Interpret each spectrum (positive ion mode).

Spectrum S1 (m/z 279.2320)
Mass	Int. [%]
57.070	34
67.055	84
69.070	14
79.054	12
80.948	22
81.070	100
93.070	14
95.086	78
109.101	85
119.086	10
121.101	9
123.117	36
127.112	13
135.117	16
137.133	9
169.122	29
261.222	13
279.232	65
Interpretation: The ion is C18H31O2+. Likely class: Fatty Acyls. Eluted at 6.9 min.
Peak assignments: 57.070: C4H9+ | 67.055: C5H7+ | 69.070: C5H9+ | 79.054: C6H7+ | 81.070: C6H9+ | 93.070: C7H9+ | 95.086: C7H11+ | 109.101: C8H13+ | 119.086: C9H11+ | 121.101: C9H13+ | 123.117: C9H15+ | 127.112: C8H15O+ | 135.117: C10H15+ | 137.133: C10H17+ | 169.122: C10H17O2+ | 261.222: C18H29O+ | 279.232: C18H31O2+ (precursor)

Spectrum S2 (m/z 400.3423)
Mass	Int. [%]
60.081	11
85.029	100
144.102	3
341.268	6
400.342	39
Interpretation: The ion is C23H46NO4+. Likely class: Fatty Acyls. Eluted at 6.9 min.
Peak assignments: 60.081: C3H10N+ | 85.029: C4H5O2+ | 341.268: C20H37O4+ | 400.342: C23H46NO4+ (precursor)

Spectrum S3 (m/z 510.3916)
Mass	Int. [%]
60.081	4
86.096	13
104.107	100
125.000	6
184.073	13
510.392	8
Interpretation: Lipid LPC O-18:0 (C26H56NO6P, [M+H]+), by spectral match. The spectrum gives chain length, not branching or attachment site. Eluted at 6.9 min.
Peak assignments: 60.081: C3H10N+ | 86.096: C5H12N+ | 104.107: C5H14NO+ | 125.000: C2H6O4P+ | 184.073: C5H15NO4P+ | 510.392: C26H57NO6P+ (precursor)

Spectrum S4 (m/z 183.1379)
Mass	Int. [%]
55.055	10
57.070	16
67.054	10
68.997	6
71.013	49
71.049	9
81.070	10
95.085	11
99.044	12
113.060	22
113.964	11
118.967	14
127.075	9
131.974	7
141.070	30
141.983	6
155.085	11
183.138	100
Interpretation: The ion is C11H19O2+. Eluted at 6.9 min.
Peak assignments: 55.055: C4H7+ | 57.070: C4H9+ | 67.054: C5H7+ | 68.997: C3HO2+ | 71.013: C3H3O2+ | 71.049: C4H7O+ | 81.070: C6H9+ | 95.085: C7H11+ | 99.044: C5H7O2+ | 113.060: C6H9O2+ | 127.075: C7H11O2+ | 183.138: C11H19O2+ (precursor)

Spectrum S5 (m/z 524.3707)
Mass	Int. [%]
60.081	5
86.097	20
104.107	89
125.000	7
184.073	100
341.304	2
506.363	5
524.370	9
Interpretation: [M+H]+ of LPC 18:0, C26H54NO7P (rule-based lipid annotation). Eluted at 6.9 min.
Peak assignments: 60.081: C3H10N+ | 86.097: C5H12N+ | 104.107: C5H14NO+ | 125.000: C2H6O4P+ | 184.073: C5H15NO4P+ | 524.370: C26H55NO7P+ (precursor)

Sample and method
Source given for the study: environmental samples
Instrument: Q Exactive
Method: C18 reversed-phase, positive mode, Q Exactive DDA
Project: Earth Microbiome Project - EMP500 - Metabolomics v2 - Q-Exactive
